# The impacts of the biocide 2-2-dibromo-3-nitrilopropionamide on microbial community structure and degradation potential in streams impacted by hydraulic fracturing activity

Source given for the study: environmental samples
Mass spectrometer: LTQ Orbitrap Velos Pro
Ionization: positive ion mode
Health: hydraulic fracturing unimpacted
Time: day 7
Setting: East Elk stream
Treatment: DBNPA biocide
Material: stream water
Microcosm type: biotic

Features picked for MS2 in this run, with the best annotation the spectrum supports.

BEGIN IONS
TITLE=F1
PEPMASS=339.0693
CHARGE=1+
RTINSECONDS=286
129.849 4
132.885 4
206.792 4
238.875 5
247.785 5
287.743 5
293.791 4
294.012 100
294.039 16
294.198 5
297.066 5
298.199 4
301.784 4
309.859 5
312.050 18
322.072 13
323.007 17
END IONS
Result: Unassigned.

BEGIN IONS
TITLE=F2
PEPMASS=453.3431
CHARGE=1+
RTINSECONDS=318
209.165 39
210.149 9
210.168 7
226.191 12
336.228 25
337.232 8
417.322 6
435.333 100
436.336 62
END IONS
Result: Ion formula C24H45N4O4+; adduct and structure open. Likely class: Lactams. (p = 1.00).
Peaks:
  209.165: C12H21N2O+
  210.149: C12H20NO2+
  226.191: C12H24N3O+
  336.228: C18H30N3O3+
  417.322: C24H41N4O2+ (loss of 2 H2O)
  435.333: C24H43N4O3+ (loss of H2O)

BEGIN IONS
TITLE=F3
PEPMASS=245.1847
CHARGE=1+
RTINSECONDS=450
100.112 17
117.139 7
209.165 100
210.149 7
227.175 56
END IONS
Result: Ion C12H25N2O3+, likely [M+H]+ of C12H24N2O3; structure open. (p = 0.97).
Peaks:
  100.112: C6H14N+
  117.139: C6H17N2+
  209.165: C12H21N2O+ (loss of 2 H2O)
  210.149: C12H20NO2+ (loss of H2O + NH3)
  227.175: C12H23N2O2+ (loss of H2O)
Ranked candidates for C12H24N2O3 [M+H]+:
  6-(6-aminohexylamino)-6-oxohexanoic acid, NCCCCCCNC(=O)CCCCC(=O)O (in silico) (14%)
  something else (86%)

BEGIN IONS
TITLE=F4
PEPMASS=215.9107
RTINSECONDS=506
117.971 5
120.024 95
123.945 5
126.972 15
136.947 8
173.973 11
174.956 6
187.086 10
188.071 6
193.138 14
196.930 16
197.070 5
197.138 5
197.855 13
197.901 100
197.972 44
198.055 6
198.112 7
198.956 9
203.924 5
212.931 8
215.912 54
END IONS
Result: No confident match or formula.

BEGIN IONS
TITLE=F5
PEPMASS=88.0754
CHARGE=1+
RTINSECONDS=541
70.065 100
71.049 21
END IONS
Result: Ion C4H10NO+, likely [M+H]+ of C4H9NO; structure open. (p = 0.91).
Peaks:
  70.065: C4H8N+ (loss of H2O)
  71.049: C4H7O+ (loss of NH3)
Ranked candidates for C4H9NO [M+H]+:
  3-aminobut-3-en-2-ol, C=C(N)C(C)O (11%)
  2-(aminomethyl)cyclopropan-1-ol, NCC1CC1O (6%)
  2-methylazetidin-2-ol, CC1(O)CCN1 (6%)
  2-(1-Aziridinyl)ethanol, OCCN1CC1 (4%)
  something else (73%)

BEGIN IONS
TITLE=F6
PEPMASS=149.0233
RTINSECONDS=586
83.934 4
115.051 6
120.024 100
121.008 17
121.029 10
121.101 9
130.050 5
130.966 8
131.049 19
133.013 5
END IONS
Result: Unknown.

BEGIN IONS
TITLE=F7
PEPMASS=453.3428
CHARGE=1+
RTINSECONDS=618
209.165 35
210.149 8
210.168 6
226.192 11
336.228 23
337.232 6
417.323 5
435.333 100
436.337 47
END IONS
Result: Ion formula C24H45N4O4+; adduct and structure open. Likely class: Lactams. (p = 1.00).
Peaks:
  209.165: C12H21N2O+
  210.149: C12H20NO2+
  226.192: C12H24N3O+
  336.228: C18H30N3O3+
  417.323: C24H41N4O2+ (loss of 2 H2O)
  435.333: C24H43N4O3+ (loss of H2O)

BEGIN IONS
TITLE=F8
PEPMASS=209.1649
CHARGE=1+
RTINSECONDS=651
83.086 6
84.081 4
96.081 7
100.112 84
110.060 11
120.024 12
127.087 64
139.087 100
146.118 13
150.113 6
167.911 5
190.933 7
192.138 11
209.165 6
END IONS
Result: Ion formula C12H21N2O+; adduct and structure open. (p = 1.00).
Peaks:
  83.086: C6H11+
  84.081: C5H10N+
  96.081: C6H10N+
  100.112: C6H14N+
  110.060: C6H8NO+ (loss of C6H13N)
  127.087: C6H11N2O+ (loss of C6H10)
  139.087: C7H11N2O+ (loss of C5H10)
  192.138: C12H18NO+ (loss of NH3)
  209.165: precursor

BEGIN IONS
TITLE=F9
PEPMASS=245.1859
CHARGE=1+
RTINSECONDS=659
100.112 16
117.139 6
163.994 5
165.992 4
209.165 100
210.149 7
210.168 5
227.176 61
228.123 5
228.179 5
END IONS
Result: Ion C12H25N2O3+, likely [M+H]+ of C12H24N2O3; structure open. (p = 0.96).
Peaks:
  100.112: C6H14N+
  117.139: C6H17N2+
  209.165: C12H21N2O+ (loss of 2 H2O)
  210.149: C12H20NO2+ (loss of H2O + NH3)
  227.176: C12H23N2O2+ (loss of H2O)
Ranked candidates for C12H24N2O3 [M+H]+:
  6-(6-aminohexylamino)-6-oxohexanoic acid, NCCCCCCNC(=O)CCCCC(=O)O (in silico) (14%)
  something else (86%)

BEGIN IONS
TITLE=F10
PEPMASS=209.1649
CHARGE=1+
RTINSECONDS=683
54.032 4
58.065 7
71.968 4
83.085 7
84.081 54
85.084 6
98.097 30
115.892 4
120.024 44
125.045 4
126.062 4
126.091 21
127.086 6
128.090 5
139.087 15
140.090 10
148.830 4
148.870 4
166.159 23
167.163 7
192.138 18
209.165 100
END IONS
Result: Ion formula C12H21N2O+; adduct and structure open. (p = 0.99).
Peaks:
  58.065: C3H8N+
  83.085: C6H11+
  84.081: C5H10N+
  98.097: C6H12N+
  126.091: C7H12NO+ (loss of C5H9N)
  127.086: C6H11N2O+ (loss of C6H10)
  139.087: C7H11N2O+ (loss of C5H10)
  166.159: C11H20N+ (loss of HNCO)
  192.138: C12H18NO+ (loss of NH3)
  209.165: precursor

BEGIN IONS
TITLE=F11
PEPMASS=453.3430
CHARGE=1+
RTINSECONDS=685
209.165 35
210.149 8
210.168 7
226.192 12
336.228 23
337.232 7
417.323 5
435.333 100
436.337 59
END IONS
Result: Ion formula C24H45N4O4+; adduct and structure open. Likely class: Lactams. (p = 1.00).
Peaks:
  209.165: C12H21N2O+
  210.149: C12H20NO2+
  226.192: C12H24N3O+
  336.228: C18H30N3O3+
  417.323: C24H41N4O2+ (loss of 2 H2O)
  435.333: C24H43N4O3+ (loss of H2O)

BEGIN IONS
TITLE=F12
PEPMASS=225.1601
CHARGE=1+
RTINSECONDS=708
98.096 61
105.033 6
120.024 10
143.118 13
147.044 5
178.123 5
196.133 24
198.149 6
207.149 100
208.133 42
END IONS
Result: Ion formula C12H21N2O2+; adduct and structure open. (p = 0.99).
Peaks:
  98.096: C6H12N+
  105.033: C7H5O+
  143.118: C7H15N2O+ (loss of C5H6O)
  178.123: C11H16NO+ (loss of CH5NO)
  196.133: C11H18NO2+ (loss of CH3N)
  198.149: C11H20NO2+ (loss of HCN)
  207.149: C12H19N2O+ (loss of H2O)
  208.133: C12H18NO2+ (loss of NH3)

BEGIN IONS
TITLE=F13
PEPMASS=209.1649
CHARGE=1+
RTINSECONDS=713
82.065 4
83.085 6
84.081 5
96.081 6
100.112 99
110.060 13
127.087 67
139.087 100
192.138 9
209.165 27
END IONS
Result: Ion C12H21N2O+, likely [M+H]+ of C12H20N2O; structure open. (p = 0.92).
Peaks:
  82.065: C5H8N+
  83.085: C6H11+
  84.081: C5H10N+
  96.081: C6H10N+
  100.112: C6H14N+
  110.060: C6H8NO+ (loss of C6H13N)
  127.087: C6H11N2O+ (loss of C6H10)
  139.087: C7H11N2O+ (loss of C5H10)
  192.138: C12H18NO+ (loss of NH3)
  209.165: precursor

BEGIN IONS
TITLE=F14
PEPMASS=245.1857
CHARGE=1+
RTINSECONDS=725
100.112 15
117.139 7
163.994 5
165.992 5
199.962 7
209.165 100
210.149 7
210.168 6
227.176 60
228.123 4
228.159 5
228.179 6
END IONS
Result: Ion C12H25N2O3+, likely [M+H]+ of C12H24N2O3; structure open. (p = 0.96).
Peaks:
  100.112: C6H14N+
  117.139: C6H17N2+
  209.165: C12H21N2O+ (loss of 2 H2O)
  210.149: C12H20NO2+ (loss of H2O + NH3)
  227.176: C12H23N2O2+ (loss of H2O)
  228.159: C12H22NO3+ (loss of NH3)
Ranked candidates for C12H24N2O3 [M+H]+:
  6-(6-aminohexylamino)-6-oxohexanoic acid, NCCCCCCNC(=O)CCCCC(=O)O (in silico) (14%)
  something else (86%)

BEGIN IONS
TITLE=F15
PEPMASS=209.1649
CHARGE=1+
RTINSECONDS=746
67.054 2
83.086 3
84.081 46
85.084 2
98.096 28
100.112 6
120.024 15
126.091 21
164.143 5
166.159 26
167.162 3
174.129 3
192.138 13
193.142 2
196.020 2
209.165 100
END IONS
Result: Ion formula C12H21N2O+; adduct and structure open. (p = 0.99).
Peaks:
  67.054: C5H7+
  83.086: C6H11+
  84.081: C5H10N+
  98.096: C6H12N+
  100.112: C6H14N+
  126.091: C7H12NO+ (loss of C5H9N)
  164.143: C11H18N+ (loss of CH3NO)
  166.159: C11H20N+ (loss of HNCO)
  174.129: C12H16N+ (loss of H2O + NH3)
  192.138: C12H18NO+ (loss of NH3)
  209.165: precursor

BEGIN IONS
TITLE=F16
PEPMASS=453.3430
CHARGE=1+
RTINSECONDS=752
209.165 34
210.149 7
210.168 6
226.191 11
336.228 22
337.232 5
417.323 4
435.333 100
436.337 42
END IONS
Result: Ion formula C24H45N4O4+; adduct and structure open. Likely class: Lactams. (p = 1.00).
Peaks:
  209.165: C12H21N2O+
  210.149: C12H20NO2+
  226.191: C12H24N3O+
  336.228: C18H30N3O3+
  417.323: C24H41N4O2+ (loss of 2 H2O)
  435.333: C24H43N4O3+ (loss of H2O)

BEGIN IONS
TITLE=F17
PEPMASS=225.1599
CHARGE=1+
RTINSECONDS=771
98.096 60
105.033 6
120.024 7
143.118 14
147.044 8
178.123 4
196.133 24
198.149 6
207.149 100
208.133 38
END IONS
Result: Ion C12H21N2O2+, likely [M+H]+ of C12H20N2O2; structure open. (p = 0.93).
Peaks:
  98.096: C6H12N+
  105.033: C7H5O+
  143.118: C7H15N2O+ (loss of C5H6O)
  178.123: C11H16NO+ (loss of CH5NO)
  196.133: C11H18NO2+ (loss of CH3N)
  198.149: C11H20NO2+ (loss of HCN)
  207.149: C12H19N2O+ (loss of H2O)
  208.133: C12H18NO2+ (loss of NH3)

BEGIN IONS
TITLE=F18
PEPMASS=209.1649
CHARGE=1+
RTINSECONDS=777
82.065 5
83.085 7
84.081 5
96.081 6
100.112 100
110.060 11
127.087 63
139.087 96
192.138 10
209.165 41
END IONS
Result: Ion C12H21N2O+, likely [M+H]+ of C12H20N2O; structure open. (p = 0.92).
Peaks:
  82.065: C5H8N+
  83.085: C6H11+
  84.081: C5H10N+
  96.081: C6H10N+
  100.112: C6H14N+
  110.060: C6H8NO+ (loss of C6H13N)
  127.087: C6H11N2O+ (loss of C6H10)
  139.087: C7H11N2O+ (loss of C5H10)
  192.138: C12H18NO+ (loss of NH3)
  209.165: precursor

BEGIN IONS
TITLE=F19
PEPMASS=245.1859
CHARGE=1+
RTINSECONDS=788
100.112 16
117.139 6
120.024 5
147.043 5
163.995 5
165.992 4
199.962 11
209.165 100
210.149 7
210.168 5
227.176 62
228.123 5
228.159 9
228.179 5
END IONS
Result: Ion C12H25N2O3+, likely [M+H]+ of C12H24N2O3; structure open. (p = 0.96).
Peaks:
  100.112: C6H14N+
  117.139: C6H17N2+
  209.165: C12H21N2O+ (loss of 2 H2O)
  210.149: C12H20NO2+ (loss of H2O + NH3)
  227.176: C12H23N2O2+ (loss of H2O)
  228.159: C12H22NO3+ (loss of NH3)
Ranked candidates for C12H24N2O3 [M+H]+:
  6-(6-aminohexylamino)-6-oxohexanoic acid, NCCCCCCNC(=O)CCCCC(=O)O (in silico) (14%)
  something else (86%)

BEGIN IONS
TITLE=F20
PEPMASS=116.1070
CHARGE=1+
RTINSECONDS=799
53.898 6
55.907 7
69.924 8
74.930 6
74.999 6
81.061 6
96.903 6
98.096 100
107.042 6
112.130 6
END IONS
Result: Ion formula C6H14NO+; adduct and structure open. (p = 1.00).
Peaks:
  98.096: C6H12N+ (loss of H2O)
